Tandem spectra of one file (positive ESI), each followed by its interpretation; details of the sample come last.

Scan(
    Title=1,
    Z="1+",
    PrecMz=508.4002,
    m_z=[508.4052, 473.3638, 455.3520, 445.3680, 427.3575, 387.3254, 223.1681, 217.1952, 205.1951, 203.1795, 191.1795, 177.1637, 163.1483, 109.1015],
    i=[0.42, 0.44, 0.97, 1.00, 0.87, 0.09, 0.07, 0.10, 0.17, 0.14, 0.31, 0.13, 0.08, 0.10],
    assignment=["C30H54NO5+ precursor", "C30H49O4+ (H2O + NH3 lost)", "C30H47O3+ (2 H2O + NH3 lost)", "C29H49O3+ (CH5NO2 lost)", "C29H47O2+ (CH7NO3 lost)", "C26H43O2+", "", "C16H25+", "C15H25+", "C15H23+", "C14H23+", "C13H21+", "C12H19+", "C8H13+"]
)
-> Composition C30H54NO5+; not identified further. (p = 0.99). tR 18.3 min.

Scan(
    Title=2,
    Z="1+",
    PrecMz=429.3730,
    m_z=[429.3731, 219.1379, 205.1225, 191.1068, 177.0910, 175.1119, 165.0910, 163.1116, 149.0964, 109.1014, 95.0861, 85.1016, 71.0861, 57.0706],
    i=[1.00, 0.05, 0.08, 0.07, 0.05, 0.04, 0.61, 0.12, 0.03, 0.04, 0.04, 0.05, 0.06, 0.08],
    assignment=["C29H49O2+ precursor", "C14H19O2+", "C13H17O2+", "C12H15O2+", "C11H13O2+", "C12H15O+", "C10H13O2+", "C11H15O+", "C10H13O+", "C8H13+", "C7H11+", "C6H13+", "C5H11+", "C4H9+"]
)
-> Composition C29H49O2+; not identified further. (p = 0.99). tR 18.1 min.

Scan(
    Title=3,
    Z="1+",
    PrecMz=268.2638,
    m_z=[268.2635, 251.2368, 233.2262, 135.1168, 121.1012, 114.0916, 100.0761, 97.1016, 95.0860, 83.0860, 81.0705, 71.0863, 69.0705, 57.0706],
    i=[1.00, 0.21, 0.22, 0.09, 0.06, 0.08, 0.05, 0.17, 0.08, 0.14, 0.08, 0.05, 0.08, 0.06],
    assignment=["C17H34NO+ precursor", "C17H31O+ (NH3 lost)", "C17H29+ (H2O + NH3 lost)", "C10H15+", "C9H13+", "C6H12NO+", "C5H10NO+", "C7H13+", "C7H11+", "C6H11+", "C6H9+", "C5H11+", "C5H9+", "C4H9+"]
)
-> Composition C17H34NO+; not identified further. (p = 0.99). tR 18.3 min.

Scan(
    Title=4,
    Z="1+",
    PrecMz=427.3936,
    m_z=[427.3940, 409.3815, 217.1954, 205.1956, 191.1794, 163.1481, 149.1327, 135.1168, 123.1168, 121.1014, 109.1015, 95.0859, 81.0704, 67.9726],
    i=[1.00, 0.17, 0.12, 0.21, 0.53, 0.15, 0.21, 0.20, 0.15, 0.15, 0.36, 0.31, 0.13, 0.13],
    assignment=["C30H51O+ precursor", "", "C16H25+", "C15H25+", "C14H23+", "C12H19+", "C11H17+", "C10H15+", "C9H15+", "C9H13+", "C8H13+", "C7H11+", "C6H9+", ""]
)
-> Likely formula C30H50O ([M+H]+, ion C30H51O+). Class: Prenol lipids. (p = 0.93). tR 18.1 min.
Structure candidates for C30H50O [M+H]+, most likely first: Friedelin, CC1C(=O)CCC2C1(C)CCC1C2(C)CCC2(C)C3CC(C)(C)CCC3(C)CCC12C: 48%; Germanicol, CC1(C)C=C2C3CCC4C5(C)CCC(O)C(C)(C)C5CCC4(C)C3(C)CCC2(C)CC1: 8%; CC1C(=O)CCC2C1(C)CCC1(C)C3(C)CCC4(C)CCC(C)(C)CC4C3CCC21C: 5%; CC1CC(C)(C)CC2C1CCC1(C)C3CCC4(C)C(C)C(=O)CCC4C3(C)CCC21C: 3%; something else: 36%

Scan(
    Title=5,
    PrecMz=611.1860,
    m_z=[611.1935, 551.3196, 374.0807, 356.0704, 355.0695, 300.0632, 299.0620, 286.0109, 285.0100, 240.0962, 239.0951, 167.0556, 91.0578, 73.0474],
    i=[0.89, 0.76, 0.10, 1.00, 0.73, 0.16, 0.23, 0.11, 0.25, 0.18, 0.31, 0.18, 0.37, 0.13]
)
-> No confident match or formula. tR 18.5 min.

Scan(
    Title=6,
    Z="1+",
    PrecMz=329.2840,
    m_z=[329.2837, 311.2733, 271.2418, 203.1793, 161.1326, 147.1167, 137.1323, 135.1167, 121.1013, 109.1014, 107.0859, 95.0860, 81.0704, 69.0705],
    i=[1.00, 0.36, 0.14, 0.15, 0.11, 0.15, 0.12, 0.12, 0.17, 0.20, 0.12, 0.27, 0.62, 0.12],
    assignment=["C23H37O+ precursor", "C23H35+ (H2O lost)", "C20H31+ (C3H6O lost)", "C15H23+", "C12H17+", "C11H15+", "C10H17+", "C10H15+", "C9H13+", "C8H13+", "C8H11+", "C7H11+", "C6H9+", "C5H9+"]
)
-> Composition C23H37O+; not identified further. (p = 0.99). tR 18.1 min.

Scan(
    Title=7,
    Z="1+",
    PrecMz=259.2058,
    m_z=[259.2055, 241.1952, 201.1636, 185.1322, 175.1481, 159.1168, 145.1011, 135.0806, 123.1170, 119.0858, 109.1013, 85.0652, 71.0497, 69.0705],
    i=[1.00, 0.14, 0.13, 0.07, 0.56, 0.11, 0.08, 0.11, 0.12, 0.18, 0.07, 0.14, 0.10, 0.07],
    assignment=["C18H27O+ precursor", "C18H25+ (H2O lost)", "C15H21+ (C3H6O lost)", "C14H17+ (C4H10O lost)", "C13H19+ (C5H8O lost)", "C12H15+", "C11H13+", "C9H11O+", "C9H15+", "C9H11+", "C8H13+", "C5H9O+", "C4H7O+", "C5H9+"]
)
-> Composition C18H27O+; not identified further. (p = 1.00). tR 18.4 min.

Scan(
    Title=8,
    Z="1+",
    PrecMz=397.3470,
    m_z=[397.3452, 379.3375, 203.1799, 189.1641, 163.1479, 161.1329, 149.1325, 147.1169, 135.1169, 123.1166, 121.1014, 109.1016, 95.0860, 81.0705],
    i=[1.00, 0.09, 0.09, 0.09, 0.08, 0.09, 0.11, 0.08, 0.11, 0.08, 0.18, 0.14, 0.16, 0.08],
    assignment=["C28H45O+ precursor", "", "C15H23+", "C14H21+", "C12H19+", "C12H17+", "C11H17+", "C11H15+", "C10H15+", "C9H15+", "C9H13+", "C8H13+", "C7H11+", "C6H9+"]
)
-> Composition C28H45O+; not identified further. Class: Steroids and steroid derivatives. (p = 1.00). tR 18.5 min.
Structure candidates for C28H44O [M+H]+, most likely first: ergosta-5,7,24(28)-trien-3beta-ol, C=C(CCC(C)C1CCC2C3=CC=C4CC(O)CCC4(C)C3CCC21C)C(C)C: 8%; Vitamin D2, C=C1CCC(O)CC1=CC=C1CCCC2(C)C1CCC2C(C)C=CC(C)C(C)C: 5%; something else: 87%

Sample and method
Sample origin: Solanum
Mass spectrometer: Q Exactive Plus
Preparation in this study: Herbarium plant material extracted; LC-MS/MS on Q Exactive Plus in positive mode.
This injection: material: herbarium plant specimen; method: positive mode, Q Exactive Plus
Data set: RFA Herbarium Solanum samples 2018
MassIVE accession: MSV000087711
